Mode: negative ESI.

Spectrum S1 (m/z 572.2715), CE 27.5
strong (>30%): 397.223 [C21H33O7- (loss of C6H9NO5)] 59.014 [C2H3O2-] 149.046 [C5H9O5-] 89.025 [C3H5O3-] 71.014 [C3H3O2-] 101.024 [C4H5O3-] 191.056 [C7H11O6-] 131.035 [C5H7O4-] 61.988
medium (5-30%): 529.267 [C26H41O11- (loss of HNCO)] 85.029 [C4H5O2-] 113.025 [C5H5O3-] 73.030 [C3H5O2-] 161.045 [C6H9O5-] 83.014 [C4H3O2-] 99.009 [C4H3O3-] 251.077 [C9H15O8-] 398.227 512.274 119.035 [C4H7O4-] 143.035 [C6H7O4-] 125.025 [C6H5O3-]
weak (<5%): 311.098 [C11H19O10-] 57.034 60.017 72.993 97.030 69.034
ID: Tentative composition C27H42NO12-. Estimated probability 0.65.

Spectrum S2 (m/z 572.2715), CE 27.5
strong (>30%): 397.223 [C21H33O7- (loss of C6H9NO5)] 59.014 [C2H3O2-] 149.046 [C5H9O5-] 89.025 [C3H5O3-] 71.014 [C3H3O2-] 101.024 [C4H5O3-] 191.056 [C7H11O6-] 131.035 [C5H7O4-] 61.988
medium (5-30%): 529.267 [C26H41O11- (loss of HNCO)] 85.029 [C4H5O2-] 113.025 [C5H5O3-] 73.030 [C3H5O2-] 161.045 [C6H9O5-] 83.014 [C4H3O2-] 99.009 [C4H3O3-] 251.077 [C9H15O8-] 398.227 512.274 119.035 [C4H7O4-] 143.035 [C6H7O4-] 125.025 [C6H5O3-]
weak (<5%): 311.098 [C11H19O10-] 57.034 60.017 72.993 97.030 69.034
ID: Tentative composition C27H42NO12-. Estimated probability 0.65.

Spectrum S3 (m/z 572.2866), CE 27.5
strong (>30%): 61.988
medium (5-30%): 59.014 [C2H3O2-] 529.282 [C30H41O8- (loss of HNCO)]
weak (<5%): 89.024 97.029 453.228 471.239 191.057 139.076 383.115 71.014 99.045 513.286 101.024
ID: Tentative composition C31H42NO9-. Estimated probability 0.73.

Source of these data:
Study organism: Schisandra chinensis
MS platform: Q Exactive
Data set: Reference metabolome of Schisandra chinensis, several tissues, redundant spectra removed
